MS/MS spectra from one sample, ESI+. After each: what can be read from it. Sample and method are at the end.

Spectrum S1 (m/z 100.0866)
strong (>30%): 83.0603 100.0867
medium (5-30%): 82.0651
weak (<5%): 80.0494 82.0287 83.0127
C4H10N3+; most likely C4H9N3 as [M+H]+. No structure assigned. Confidence 0.92. Observed at 0.3 min.
Annotated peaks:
- 83.0603 = C4H7N2+
- 100.0867 = C4H10N3+ precursor

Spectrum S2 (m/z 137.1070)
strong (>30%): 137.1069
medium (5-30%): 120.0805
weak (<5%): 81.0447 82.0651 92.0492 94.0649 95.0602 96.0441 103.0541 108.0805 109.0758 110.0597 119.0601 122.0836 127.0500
Ion formula C8H13N2+; adduct and structure open. Confidence 1.00. Observed at 0.5 min.
Annotated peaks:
- 81.0447 = C4H5N2+
- 82.0651 = C5H8N+
- 92.0492 = C6H6N+
- 94.0649 = C6H8N+
- 95.0602 = C5H7N2+
- 108.0805 = C7H10N+
- 109.0758 = C6H9N2+
- 120.0805 = C8H10N+
- 137.1069 = C8H13N2+ precursor

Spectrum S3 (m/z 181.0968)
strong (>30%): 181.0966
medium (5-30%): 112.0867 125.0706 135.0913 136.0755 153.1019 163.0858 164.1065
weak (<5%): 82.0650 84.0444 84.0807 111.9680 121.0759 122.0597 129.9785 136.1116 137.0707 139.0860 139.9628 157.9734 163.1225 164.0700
Ion formula C9H13N2O2+; adduct and structure open. Confidence 0.96. Observed at 0.5 min.
Annotated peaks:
- 82.0650 = C5H8N+
- 84.0444 = C4H6NO+
- 84.0807 = C5H10N+
- 121.0759 = C7H9N2+
- 122.0597 = C7H8NO+
- 125.0706 = C6H9N2O+
- 135.0913 = C8H11N2+
- 136.0755 = C8H10NO+
- 137.0707 = C7H9N2O+
- 139.0860 = C7H11N2O+
- 153.1019 = C8H13N2O+
- 163.0858 = C9H11N2O+
- 164.0700 = C9H10NO2+
- 181.0966 = C9H13N2O2+ precursor

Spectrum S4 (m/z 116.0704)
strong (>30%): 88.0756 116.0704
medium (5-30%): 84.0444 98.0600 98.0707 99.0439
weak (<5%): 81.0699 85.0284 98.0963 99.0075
Ion formula C5H10NO2+; adduct and structure open. Confidence 1.00. Observed at 0.4 min.
Annotated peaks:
- 84.0444 = C4H6NO+
- 88.0756 = C4H10NO+
- 98.0600 = C5H8NO+
- 99.0439 = C5H7O2+
- 116.0704 = C5H10NO2+ precursor

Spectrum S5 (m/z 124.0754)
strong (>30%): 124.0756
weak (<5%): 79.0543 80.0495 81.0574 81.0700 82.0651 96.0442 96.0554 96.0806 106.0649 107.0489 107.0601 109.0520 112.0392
Ion formula C7H10NO+; adduct and structure open. Confidence 1.00. Observed at 0.5 min.
Annotated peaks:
- 79.0543 = C6H7+
- 80.0495 = C5H6N+
- 81.0700 = C6H9+
- 82.0651 = C5H8N+
- 96.0442 = C5H6NO+
- 96.0806 = C6H10N+
- 106.0649 = C7H8N+
- 107.0489 = C7H7O+
- 109.0520 = C6H7NO+•
- 124.0756 = C7H10NO+ precursor

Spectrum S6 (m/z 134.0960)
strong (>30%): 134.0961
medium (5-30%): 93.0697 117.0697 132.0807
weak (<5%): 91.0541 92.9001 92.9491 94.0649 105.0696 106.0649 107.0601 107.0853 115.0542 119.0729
Ion formula C9H12N+; adduct and structure open. Confidence 1.00. Observed at 0.7 min.
Annotated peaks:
- 91.0541 = C7H7+
- 93.0697 = C7H9+
- 94.0649 = C6H8N+
- 105.0696 = C8H9+
- 106.0649 = C7H8N+
- 107.0853 = C8H11+
- 117.0697 = C9H9+
- 134.0961 = C9H12N+ precursor

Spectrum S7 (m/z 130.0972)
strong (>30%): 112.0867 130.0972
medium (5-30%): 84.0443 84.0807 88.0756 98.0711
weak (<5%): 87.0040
Ion formula C5H12N3O+; adduct and structure open. Confidence 1.00. Observed at 0.3 min.
Annotated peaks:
- 84.0443 = C4H6NO+
- 88.0756 = C4H10NO+
- 98.0711 = C4H8N3+
- 112.0867 = C5H10N3+
- 130.0972 = C5H12N3O+ precursor
Chance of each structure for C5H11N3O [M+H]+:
- 0.25 4-guanidinobutanal, N=C(N)NCCCC=O
- 0.09 2-hydroxypyrrolidine-1-carboximidamide, N=C(N)N1CCCC1O
- 0.04 CN1C(N)=NCCC1O (in silico)
- 0.04 2-(4,5-dihydro-1H-imidazol-2-ylamino)ethanol, OCCNC1=NCCN1
- 0.04 2-(2-amino-4,5-dihydroimidazol-1-yl)ethanol, NC1=NCCN1CCO
- 0.54 not listed

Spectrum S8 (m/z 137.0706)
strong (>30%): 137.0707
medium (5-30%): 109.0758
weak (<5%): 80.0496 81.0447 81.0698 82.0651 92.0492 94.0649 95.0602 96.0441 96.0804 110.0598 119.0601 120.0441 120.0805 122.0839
Ion formula C7H9N2O+; adduct and structure open. Confidence 1.00. Observed at 0.7 min.
Annotated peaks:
- 80.0496 = C5H6N+
- 82.0651 = C5H8N+
- 94.0649 = C6H8N+
- 95.0602 = C5H7N2+
- 96.0441 = C5H6NO+
- 109.0758 = C6H9N2+
- 110.0598 = C6H8NO+
- 137.0707 = C7H9N2O+ precursor

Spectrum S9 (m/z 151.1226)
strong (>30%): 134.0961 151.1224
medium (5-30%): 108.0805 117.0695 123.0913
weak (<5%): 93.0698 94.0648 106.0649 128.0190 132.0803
Ion formula C9H15N2+; adduct and structure open. Confidence 1.00. Observed at 0.8 min.
Annotated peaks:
- 108.0805 = C7H10N+
- 123.0913 = C7H11N2+
- 134.0961 = C9H12N+
- 151.1224 = C9H15N2+ precursor

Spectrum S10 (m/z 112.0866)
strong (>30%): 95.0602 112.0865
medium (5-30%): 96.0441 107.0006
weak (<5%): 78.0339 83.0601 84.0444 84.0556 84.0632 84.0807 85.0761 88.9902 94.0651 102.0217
C5H10N3+; most likely C5H9N3 as [M+H]+. No structure assigned. Confidence 0.98. Observed at 0.3 min.
Annotated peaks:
- 83.0601 = C4H7N2+
- 84.0556 = C3H6N3+
- 95.0602 = C5H7N2+
- 112.0865 = C5H10N3+ precursor
Chance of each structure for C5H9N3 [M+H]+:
- 0.41 Histamine, NCCc1c[nH]cn1
- 0.59 not listed

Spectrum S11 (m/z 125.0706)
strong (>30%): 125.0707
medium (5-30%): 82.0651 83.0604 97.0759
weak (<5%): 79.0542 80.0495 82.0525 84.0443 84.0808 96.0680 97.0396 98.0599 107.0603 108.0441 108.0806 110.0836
Ion formula C6H9N2O+; adduct and structure open. Confidence 1.00. Observed at 0.5 min.
Annotated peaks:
- 80.0495 = C5H6N+
- 82.0651 = C5H8N+
- 83.0604 = C4H7N2+
- 84.0443 = C4H6NO+
- 97.0396 = C4H5N2O+
- 97.0759 = C5H9N2+
- 98.0599 = C5H8NO+
- 107.0603 = C6H7N2+
- 108.0441 = C6H6NO+
- 125.0707 = C6H9N2O+ precursor

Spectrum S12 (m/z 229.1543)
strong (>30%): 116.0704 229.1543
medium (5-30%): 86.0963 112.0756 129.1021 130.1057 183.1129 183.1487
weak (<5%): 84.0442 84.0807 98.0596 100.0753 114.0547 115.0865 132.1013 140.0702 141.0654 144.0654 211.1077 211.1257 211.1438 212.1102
C11H21N2O3+; most likely C11H20N2O3 as [M+H]+. No structure assigned. Class: Carboxylic acids and derivatives. Confidence 0.96. Observed at 0.7 min.
Annotated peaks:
- 84.0442 = C4H6NO+
- 84.0807 = C5H10N+
- 86.0963 = C5H12N+
- 98.0596 = C5H8NO+
- 100.0753 = C5H10NO+
- 112.0756 = C6H10NO+
- 115.0865 = C5H11N2O+
- 116.0704 = C5H10NO2+
- 129.1021 = C6H13N2O+
- 140.0702 = C7H10NO2+
- 141.0654 = C6H9N2O2+
- 144.0654 = C6H10NO3+
- 183.1129 = C9H15N2O2+
- 183.1487 = C10H19N2O+
- 211.1438 = C11H19N2O2+
- 229.1543 = C11H21N2O3+ precursor
Chance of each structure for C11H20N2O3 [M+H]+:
- 0.05 Leucylproline, CC(C)CC(N)C(=O)N1CCCC1C(=O)O
- 0.04 Pro-ile, CCC(C)C(NC(=O)C1CCCN1)C(=O)O
- 0.04 H-Ile-Pro-OH, CCC(C)C(N)C(=O)N1CCCC1C(=O)O
- 0.87 not listed

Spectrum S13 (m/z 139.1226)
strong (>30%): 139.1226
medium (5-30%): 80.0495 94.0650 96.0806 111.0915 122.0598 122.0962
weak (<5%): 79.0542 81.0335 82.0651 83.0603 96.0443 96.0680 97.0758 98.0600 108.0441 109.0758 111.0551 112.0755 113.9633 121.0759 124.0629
C8H15N2+; most likely C8H14N2 as [M+H]+. No structure assigned. Confidence 0.91. Observed at 0.7 min.
Annotated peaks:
- 79.0542 = C6H7+
- 80.0495 = C5H6N+
- 82.0651 = C5H8N+
- 83.0603 = C4H7N2+
- 94.0650 = C6H8N+
- 96.0806 = C6H10N+
- 97.0758 = C5H9N2+
- 109.0758 = C6H9N2+
- 111.0915 = C6H11N2+
- 122.0962 = C8H12N+
- 139.1226 = C8H15N2+ precursor

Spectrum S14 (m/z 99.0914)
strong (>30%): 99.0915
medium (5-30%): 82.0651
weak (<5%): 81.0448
Ion formula C5H11N2+; adduct and structure open. Possibly formed in the source. Confidence 1.00. Observed at 0.3 min.
Annotated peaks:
- 82.0651 = C5H8N+
- 99.0915 = C5H11N2+ precursor

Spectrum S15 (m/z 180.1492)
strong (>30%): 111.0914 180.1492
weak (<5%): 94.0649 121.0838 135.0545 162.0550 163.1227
Ion formula C10H18N3+; adduct and structure open. Confidence 0.99. Observed at 0.7 min.
Annotated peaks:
- 94.0649 = C6H8N+
- 111.0914 = C6H11N2+
- 163.1227 = C10H15N2+
- 180.1492 = C10H18N3+ precursor

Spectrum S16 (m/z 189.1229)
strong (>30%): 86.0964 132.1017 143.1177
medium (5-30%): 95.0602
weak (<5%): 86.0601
C8H17N2O3+; most likely C8H16N2O3 as [M+H]+. No structure assigned. Class: Carboxylic acids and derivatives. Confidence 0.97. Observed at 0.6 min.
Annotated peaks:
- 86.0964 = C5H12N+
- 95.0602 = C5H7N2+
- 132.1017 = C6H14NO2+
- 143.1177 = C7H15N2O+
Chance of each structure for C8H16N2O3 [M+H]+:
- 0.16 Gly-Ile, CCC(C)C(NC(=O)CN)C(=O)O
- 0.12 Gly-Leu, CC(C)CC(NC(=O)CN)C(=O)O
- 0.72 not listed

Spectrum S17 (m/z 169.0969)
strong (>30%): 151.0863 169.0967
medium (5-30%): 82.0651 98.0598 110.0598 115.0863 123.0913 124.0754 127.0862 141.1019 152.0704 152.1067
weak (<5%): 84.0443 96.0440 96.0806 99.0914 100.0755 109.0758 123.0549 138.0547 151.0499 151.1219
Ion formula C8H13N2O2+; adduct and structure open. Confidence 1.00. Observed at 0.5 min.
Annotated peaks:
- 82.0651 = C5H8N+
- 84.0443 = C4H6NO+
- 96.0440 = C5H6NO+
- 96.0806 = C6H10N+
- 98.0598 = C5H8NO+
- 99.0914 = C5H11N2+
- 100.0755 = C5H10NO+
- 109.0758 = C6H9N2+
- 110.0598 = C6H8NO+
- 115.0863 = C5H11N2O+
- 123.0549 = C6H7N2O+
- 123.0913 = C7H11N2+
- 124.0754 = C7H10NO+
- 127.0862 = C6H11N2O+
- 138.0547 = C7H8NO2+
- 141.1019 = C7H13N2O+
- 151.0863 = C8H11N2O+
- 152.0704 = C8H10NO2+
- 169.0967 = C8H13N2O2+ precursor

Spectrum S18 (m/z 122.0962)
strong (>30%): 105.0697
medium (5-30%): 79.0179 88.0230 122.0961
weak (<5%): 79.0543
Ion formula C8H12N+; adduct and structure open. Confidence 1.00. Observed at 0.6 min.
Annotated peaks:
- 105.0697 = C8H9+
- 122.0961 = C8H12N+ precursor

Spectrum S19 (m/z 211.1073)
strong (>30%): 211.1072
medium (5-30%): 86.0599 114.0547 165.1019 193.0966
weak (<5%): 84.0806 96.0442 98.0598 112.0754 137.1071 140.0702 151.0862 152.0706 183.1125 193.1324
Ion formula C10H15N2O3+; adduct and structure open. Class: Carboxylic acids and derivatives. Confidence 1.00. Observed at 0.4 min.
Annotated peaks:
- 86.0599 = C4H8NO+
- 96.0442 = C5H6NO+
- 98.0598 = C5H8NO+
- 114.0547 = C5H8NO2+
- 137.1071 = C8H13N2+
- 140.0702 = C7H10NO2+
- 165.1019 = C9H13N2O+
- 183.1125 = C9H15N2O2+
- 193.0966 = C10H13N2O2+
- 211.1072 = C10H15N2O3+ precursor
Chance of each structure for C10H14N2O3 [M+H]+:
- 0.24 Pelopurin A, O=C1C2CCCN2C(=O)C2(O)CCCN12
- 0.16 Cyclic-Pro-hyp, O=C1C2CC(O)CN2C(=O)C2CCCN12
- 0.10 C=CCC1C(=O)N2CCCC2C(=O)N1O
- 0.50 not listed

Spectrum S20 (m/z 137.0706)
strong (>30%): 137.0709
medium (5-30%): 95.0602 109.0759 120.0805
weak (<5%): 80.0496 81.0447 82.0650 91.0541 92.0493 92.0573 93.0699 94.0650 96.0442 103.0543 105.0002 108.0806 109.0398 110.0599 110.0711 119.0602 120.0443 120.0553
Ion formula C7H9N2O+; adduct and structure open. Confidence 1.00. Observed at 0.4 min.
Annotated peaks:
- 80.0496 = C5H6N+
- 81.0447 = C4H5N2+
- 82.0650 = C5H8N+
- 92.0493 = C6H6N+
- 94.0650 = C6H8N+
- 95.0602 = C5H7N2+
- 96.0442 = C5H6NO+
- 109.0398 = C5H5N2O+
- 109.0759 = C6H9N2+
- 110.0599 = C6H8NO+
- 119.0602 = C7H7N2+
- 120.0443 = C7H6NO+
- 137.0709 = C7H9N2O+ precursor

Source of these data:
Species: Homo sapiens
MS platform: Q Exactive
Preparation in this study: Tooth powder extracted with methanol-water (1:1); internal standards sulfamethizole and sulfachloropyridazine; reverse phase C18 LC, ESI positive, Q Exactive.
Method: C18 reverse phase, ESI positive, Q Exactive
Material: tooth powder
Clinical group: no disease reported
Extract: methanol-water (1:1)
Study: phase2 1000 teeth
